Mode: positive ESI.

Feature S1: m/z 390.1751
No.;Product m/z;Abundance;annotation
1;385.043;1189;
2;250.106;1655;
3;211.104;3752;
4;193.088;8882;
5;168.075;1142;
6;161.060;10000;C10H9O2+
7;145.054;1538;
8;133.064;3286;C9H9O+
9;118.039;1002;
10;109.026;1049;
11;71.964;303;
ID: Composition C17H28NO9+; not identified further. Confidence 1.00. tR 118 s.

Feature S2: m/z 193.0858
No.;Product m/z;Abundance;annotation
1;193.086;7329;precursor
2;175.087;250;
3;162.017;401;
4;161.060;10000;C10H9O2+ (loss of CH4O)
5;161.027;264;
6;143.050;255;
7;133.064;3125;C9H9O+ (loss of C2H4O2)
8;115.054;1329;C9H7+ (loss of C2H6O3)
9;105.069;2432;C8H9+ (loss of C3H4O3)
10;103.052;756;
11;77.060;250;
ID: Composition C11H13O3+; not identified further. Confidence 1.00. tR 118 s.

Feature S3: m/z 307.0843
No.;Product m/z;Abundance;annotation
1;307.081;1188;precursor
2;289.079;607;
3;247.063;415;C10H15O5S+ (loss of C2H4O2)
4;227.129;7183;C12H19O4+ (loss of SO3)
5;209.116;10000;C12H17O3+ (loss of H2O4S)
6;197.135;370;
7;191.105;5542;
8;173.100;1010;C9H17OS+ (loss of C3H2O6)
9;167.105;1853;C10H15O2+ (loss of C2H4O5S)
10;165.871;377;
11;153.055;620;C8H9O3+ (loss of C4H10O4S)
12;149.095;4116;C10H13O+ (loss of C2H6O6S)
13;147.076;396;
14;145.106;767;
15;132.091;428;
16;131.109;665;
17;131.086;2678;C10H11+ (loss of C2H8O7S)
18;121.105;709;
19;119.086;671;C9H11+ (loss of C3H8O7S)
20;93.069;409;C7H9+
21;85.065;1521;C5H9O+
22;77.897;607;
ID: Likely formula C12H18O7S ([M+H]+, ion C12H19O7S+). Confidence 0.92. tR 120 s.

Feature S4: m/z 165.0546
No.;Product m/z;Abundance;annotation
1;165.054;2568;precursor
2;147.044;10000;C9H7O2+ (loss of H2O)
3;136.956;757;
4;124.941;398;
5;119.050;4543;C8H7O+ (loss of CH2O2)
6;103.057;693;
7;91.051;501;
ID: Composition C9H9O3+; not identified further. Confidence 1.00. tR 145 s.

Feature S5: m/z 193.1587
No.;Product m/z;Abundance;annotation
1;193.157;10000;precursor
2;175.144;313;
3;175.093;165;
4;165.163;444;C12H21+ (loss of CO)
5;161.058;237;
6;151.109;190;
7;137.159;241;
8;137.097;474;C9H13O+ (loss of C4H8)
9;135.116;1282;C10H15+ (loss of C3H6O)
10;133.102;427;C10H13+ (loss of C3H8O)
11;127.927;220;
12;126.097;326;
13;123.118;448;
14;121.104;190;
15;120.853;110;
16;119.084;677;C9H11+ (loss of C4H10O)
17;109.101;1138;C8H13+ (loss of C5H8O)
18;107.960;245;
19;105.065;178;
20;99.081;3984;C6H11O+ (loss of C7H10)
21;95.084;338;C7H11+ (loss of C6H10O)
22;85.066;165;C5H9O+ (loss of C8H12)
ID: Composition C13H21O+; not identified further. Confidence 1.00. tR 161 s.
Candidates for C13H20O [M+H]+, with the chance of each: Ionone, CC(=O)C=CC1C(C)=CCCC1(C)C: 0.12; pseudoionone, CC(=O)C=CC=C(C)CCC=C(C)C: 0.12; Edulan II, CC1CC=C2C(C)(C)CC=CC2(C)O1: 0.03; none of these: 0.73

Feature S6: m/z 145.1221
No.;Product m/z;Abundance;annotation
1;145.124;6802;precursor
2;128.071;573;
3;127.110;6870;C8H15O+ (loss of H2O)
4;127.067;420;
5;109.102;1069;C8H13+ (loss of 2 H2O)
6;99.081;10000;C6H11O+ (loss of C2H6O)
7;71.087;649;
ID: Composition C8H17O2+; not identified further. Confidence 0.91. tR 167 s.

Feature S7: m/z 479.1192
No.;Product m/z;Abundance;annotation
1;479.120;1053;precursor
2;318.068;286;
3;317.066;10000;C16H13O7+ (loss of C6H10O5)
4;302.044;3235;
ID: Composition C22H23O12+; not identified further. Confidence 1.00. tR 172 s.

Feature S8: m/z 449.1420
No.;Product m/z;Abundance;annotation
1;432.144;285;
2;431.133;339;
3;414.120;202;
4;413.121;301;
5;395.122;279;
6;372.086;263;
7;369.099;624;C20H17O7+ (loss of C2H8O3)
8;345.081;274;
9;315.084;449;C17H15O6+ (loss of C5H10O4)
10;303.094;750;
11;287.054;10000;C15H11O6+ (loss of C7H14O4)
12;285.240;356;
13;263.054;782;C13H11O6+ (loss of C9H14O4)
14;245.042;285;
15;239.058;383;
16;223.796;213;
17;198.948;285;
18;196.028;257;
19;195.029;1357;C9H7O5+
20;177.053;443;
ID: Composition C22H25O10+; not identified further. Possibly formed in the source. Confidence 0.99. tR 180 s.

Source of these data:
Species: Rosmarinus officinalis
Acquired on: Maxis II qTOF
Sample metadata: method: Maxis II qTOF; material: leaf; setting: plant zone 4
Study: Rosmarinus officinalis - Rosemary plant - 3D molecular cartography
